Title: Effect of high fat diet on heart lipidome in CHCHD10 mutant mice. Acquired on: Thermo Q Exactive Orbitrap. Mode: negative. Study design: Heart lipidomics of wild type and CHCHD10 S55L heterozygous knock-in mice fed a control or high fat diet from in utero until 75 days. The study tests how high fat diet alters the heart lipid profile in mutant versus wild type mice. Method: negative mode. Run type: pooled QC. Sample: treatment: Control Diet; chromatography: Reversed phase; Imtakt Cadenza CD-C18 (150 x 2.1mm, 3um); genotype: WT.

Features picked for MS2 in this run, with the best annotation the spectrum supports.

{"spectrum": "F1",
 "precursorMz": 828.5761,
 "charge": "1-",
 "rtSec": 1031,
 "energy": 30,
 "peakList": [[281.2486, 999, "C18H33O2-"], [279.2330, 932, "C18H31O2-"], [282.2521, 553], [280.2364, 532], [769.5586, 398], [168.0430, 94, "C4H11NO4P-"], [768.5480, 70], [78.9591, 46, "O3P-"], [224.0704, 41]]}
Annotation: Likely formula C44H82NO8P ([M+HCOO]-, ion C45H83NO10P-). Class: Glycerophospholipids. (p = 0.96)

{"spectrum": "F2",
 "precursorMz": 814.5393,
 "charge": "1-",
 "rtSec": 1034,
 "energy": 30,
 "peakList": [[307.2646, 999, "C20H35O2-"], [327.2328, 525, "C22H31O2-"], [814.5428, 266, "C47H77NO8P- (precursor)"], [283.2422, 261, "C21H31-"], [329.2497, 148], [305.2495, 143, "C20H33O2-"], [140.0117, 133, "C2H7NO4P-"], [78.9588, 121, "O3P-"], [196.0379, 118, "C5H11NO5P-"], [504.3096, 46, "C25H47NO7P-"]]}
Annotation: Fragments are those of a phosphatidylethanolamine. Mass fits PE 20:2_22:6, C47H78NO8P, as [M-H]-.

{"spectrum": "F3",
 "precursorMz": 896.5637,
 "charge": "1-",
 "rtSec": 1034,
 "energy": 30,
 "peakList": [[112.9857, 999, "C2H2NaO4-"], [61.9880, 63], [769.1574, 42]]}
Annotation: The ion is C46H84NNaO12P-. Another ion of the same compound would help confirm this. (p = 0.97)

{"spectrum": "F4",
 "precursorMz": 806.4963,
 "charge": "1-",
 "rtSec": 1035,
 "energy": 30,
 "peakList": [[303.2332, 999, "C20H31O2-"], [255.2331, 828, "C16H31O2-"], [738.5072, 500], [280.2371, 174], [279.2341, 137], [259.2422, 76, "C19H31-"], [281.2432, 66], [196.0381, 49], [140.0123, 45], [385.1374, 43]]}
Annotation: Lipid PE 36:4 (C41H74NO8P, [M-H+HCOONa]-); chains and positions are not fixed. Another ion of the same compound would help confirm this. (p = 0.92)

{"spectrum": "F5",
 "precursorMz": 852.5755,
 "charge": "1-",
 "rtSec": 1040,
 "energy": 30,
 "peakList": [[255.2330, 999, "C16H31O2-"], [329.2487, 976, "C22H33O2-"], [792.5552, 421, "C45H79NO8P- (C2H4O2 lost)"], [285.2589, 217, "C21H33-"], [480.3097, 115, "C23H47NO7P-"], [168.0427, 98, "C4H11NO4P-"], [224.0691, 74, "C7H15NO5P-"], [78.9589, 62, "O3P-"], [231.2120, 55, "C17H27-"], [59.0134, 45, "C2H3O2-"]]}
Annotation: Fragments are those of a phosphatidylcholine. Mass fits PC 16:0_22:5, C46H82NO8P, as [M+HCOO]-.

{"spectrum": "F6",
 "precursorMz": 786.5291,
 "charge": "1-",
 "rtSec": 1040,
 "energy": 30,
 "peakList": [[283.2642, 999, "C18H35O2-"], [152.9957, 394, "C3H6O5P-"], [279.2328, 365, "C18H31O2-"], [699.4962, 283, "C39H72O8P- (C3H5NO2 lost)"], [78.9590, 216, "O3P-"], [419.2567, 214, "C21H40O6P-"], [437.2673, 95, "C21H42O7P-"], [786.5289, 50, "C42H77NO10P- (precursor)"], [415.2262, 49, "C21H36O6P-"]]}
Annotation: PS 18:0_18:2, C42H78NO10P, [M-H]-; phosphatidylserine by its class-specific fragments.

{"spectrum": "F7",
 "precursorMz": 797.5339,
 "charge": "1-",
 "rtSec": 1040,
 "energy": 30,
 "peakList": [[288.2926, 999], [303.2329, 515, "C20H31O2-"], [283.2640, 365, "C18H35O2-"], [241.2171, 353, "C15H29O2-"], [737.5818, 226], [797.5334, 225, "C44H78O10P- (precursor)"], [152.9955, 120, "C3H6O5P-"], [259.2437, 61, "C19H31-"], [78.9590, 52, "O3P-"], [168.0435, 52]]}
Annotation: phosphatidylglycerol (or its isomer BMP); PG 18:0_20:4; C44H79O10P; [M-H]-.

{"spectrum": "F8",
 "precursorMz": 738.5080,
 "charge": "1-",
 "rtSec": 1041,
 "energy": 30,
 "peakList": [[303.2330, 999, "C20H31O2-"], [255.2331, 708, "C16H31O2-"], [738.5078, 160, "C41H73NO8P- (precursor)"], [259.2433, 100, "C19H31-"], [140.0119, 82, "C2H7NO4P-"], [452.2794, 77, "C21H43NO7P-"], [196.0380, 75, "C5H11NO5P-"], [78.9589, 46, "O3P-"]]}
Annotation: [M-H]- of PE 16:0_20:4, C41H74NO8P (rule-based lipid annotation).

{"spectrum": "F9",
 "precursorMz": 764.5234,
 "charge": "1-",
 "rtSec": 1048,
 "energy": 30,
 "peakList": [[303.2330, 999, "C20H31O2-"], [281.2486, 746, "C18H33O2-"], [764.5231, 148, "C43H75NO8P- (precursor)"], [140.0122, 96, "C2H7NO4P-"], [259.2427, 89, "C19H31-"], [78.9590, 68, "O3P-"], [196.0382, 62, "C5H11NO5P-"], [255.2321, 59, "C16H31O2-"], [478.2934, 42, "C23H45NO7P-"]]}
Annotation: [M-H]- of PE 18:1_20:4, C43H76NO8P (rule-based lipid annotation).

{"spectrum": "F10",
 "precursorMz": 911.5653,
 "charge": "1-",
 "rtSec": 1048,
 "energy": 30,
 "peakList": [[283.2642, 999, "C18H35O2-"], [241.0118, 574, "C6H10O8P-"], [911.5663, 429, "C49H84O13P- (precursor)"], [329.2489, 345, "C22H33O2-"], [78.9589, 247, "O3P-"], [152.9957, 215, "C3H6O5P-"], [285.2580, 140, "C21H33-"], [223.0012, 127, "C6H8O7P-"], [419.2570, 120, "C21H40O6P-"], [581.3102, 111, "C27H50O11P-"]]}
Annotation: PI 18:0_22:5, C49H85O13P, [M-H]-; phosphatidylinositol by its class-specific fragments.

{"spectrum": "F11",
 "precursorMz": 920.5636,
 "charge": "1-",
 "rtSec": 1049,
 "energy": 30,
 "peakList": [[112.9856, 999, "C2H2NaO4-"], [916.6522, 60], [237.9242, 50], [244.9176, 49], [257.9055, 47], [425.9930, 46], [636.1688, 46]]}
Annotation: The ion is C48H84NNaO12P-. Another ion of the same compound would help confirm this. (p = 0.97)

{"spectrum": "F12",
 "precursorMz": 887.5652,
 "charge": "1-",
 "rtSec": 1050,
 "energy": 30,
 "peakList": [[283.2642, 999, "C18H35O2-"], [305.2487, 901, "C20H33O2-"], [241.0119, 556, "C6H10O8P-"], [887.5664, 534, "C47H84O13P- (precursor)"], [78.9589, 297, "O3P-"], [152.9959, 212, "C3H6O5P-"], [223.0016, 127, "C6H8O7P-"], [419.2545, 104], [96.9697, 85, "H2O4P-"], [581.3080, 73, "C27H50O11P-"]]}
Annotation: Fragments are those of a phosphatidylinositol. Mass fits PI 18:0_20:3, C47H85O13P, as [M-H]-. Double-bond positions are not determined.

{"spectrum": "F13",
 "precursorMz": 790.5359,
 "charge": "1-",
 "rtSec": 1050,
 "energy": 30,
 "peakList": [[281.2486, 999, "C18H33O2-"], [329.2486, 759, "C22H33O2-"], [267.2329, 262, "C17H31O2-"], [255.2326, 193, "C16H31O2-"], [790.5403, 155, "C45H77NO8P- (precursor)"], [730.5386, 139], [241.2175, 135, "C15H29O2-"], [140.0117, 79, "C2H7NO4P-"], [196.0379, 73, "C5H11NO5P-"], [78.9589, 63, "O3P-"]]}
Annotation: [M-H]- of PE 18:1_22:5, C45H78NO8P (rule-based lipid annotation).

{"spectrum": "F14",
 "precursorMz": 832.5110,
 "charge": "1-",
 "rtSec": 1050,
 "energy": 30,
 "peakList": [[303.2333, 999, "C20H31O2-"], [281.2485, 686, "C18H33O2-"], [764.5306, 333], [306.2522, 67], [259.2419, 65], [255.2314, 61], [140.0120, 53], [307.2564, 49], [196.0375, 45]]}
Annotation: Lipid PE 38:5 (C43H76NO8P, [M-H+HCOONa]-); chains and positions are not fixed. Another ion of the same compound would help confirm this. (p = 0.90)

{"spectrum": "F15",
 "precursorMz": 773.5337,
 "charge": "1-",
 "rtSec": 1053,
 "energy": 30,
 "peakList": [[279.2330, 999, "C18H31O2-"], [283.2643, 385, "C18H35O2-"], [773.5342, 257, "C42H78O10P- (precursor)"], [152.9959, 100, "C3H6O5P-"], [307.2649, 42, "C20H35O2-"]]}
Annotation: [M-H]- of PG 18:0_18:2, C42H79O10P (rule-based lipid annotation).

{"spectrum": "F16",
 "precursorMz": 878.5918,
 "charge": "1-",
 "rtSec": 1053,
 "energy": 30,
 "peakList": [[281.2486, 999, "C18H33O2-"], [329.2487, 886, "C22H33O2-"], [818.5702, 385, "C47H81NO8P- (C2H4O2 lost)"], [285.2593, 253, "C21H33-"], [112.9856, 160], [168.0432, 101, "C4H11NO4P-"], [78.9590, 93, "O3P-"], [506.3240, 84, "C25H49NO7P-"], [224.0692, 73, "C7H15NO5P-"]]}
Annotation: Fragments are those of a phosphatidylcholine. Mass fits PC 18:1_22:5, C48H84NO8P, as [M+HCOO]-.

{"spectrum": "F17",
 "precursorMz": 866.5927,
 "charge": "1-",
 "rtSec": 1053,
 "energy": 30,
 "peakList": [[303.2323, 999, "C20H31O2-"], [295.2643, 653, "C19H35O2-"], [806.5666, 280], [329.2491, 151, "C22H33O2-"], [269.2480, 136, "C17H33O2-"], [112.9859, 123], [425.7878, 95], [283.0070, 84], [281.8584, 80], [188.1494, 79]]}
Annotation: Level 3: PC 19:1_20:4 | C47H84NO8P | [M+HCOO]-.

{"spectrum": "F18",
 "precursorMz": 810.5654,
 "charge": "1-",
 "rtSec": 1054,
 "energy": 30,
 "peakList": [[303.2330, 999, "C20H31O2-"], [750.5443, 346, "C43H77NO7P- (C2H4O2 lost)"], [464.3139, 135, "C23H47NO6P-"], [259.2440, 94, "C19H31-"], [78.9590, 81, "O3P-"], [283.2634, 66, "C18H35O2-"], [239.2384, 47, "C16H31O-"], [446.3027, 46, "C23H45NO5P-"]]}
Annotation: Likely formula C44H80NO7P ([M+HCOO]-, ion C45H81NO9P-). Class: Glycerophospholipids. (p = 0.98)

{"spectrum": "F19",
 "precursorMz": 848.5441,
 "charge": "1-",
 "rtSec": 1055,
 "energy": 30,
 "peakList": [[297.2798, 999, "C19H37O2-"], [152.9958, 477, "C3H6O5P-"], [327.2333, 321, "C22H31O2-"], [78.9590, 271, "O3P-"], [761.5114, 191, "C44H74O8P- (C3H5NO2 lost)"], [433.2736, 170], [788.5620, 155], [283.2426, 133, "C21H31-"], [478.3299, 110, "C24H49NO6P-"], [281.2499, 80]]}
Annotation: phosphatidylserine; PS 19:0_22:6; C47H80NO10P; [M-H]-.

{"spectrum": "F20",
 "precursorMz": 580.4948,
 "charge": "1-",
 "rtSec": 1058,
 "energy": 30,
 "peakList": [[534.4887, 999, "C34H64NO3- (CH2O2 lost)"], [280.2650, 482, "C18H34NO-"], [254.2507, 98], [235.2059, 80, "C16H27O-"], [299.1093, 78], [154.8455, 71]]}
Annotation: The ion is C35H66NO5-. Class: Fatty Acyls. (p = 1.00)
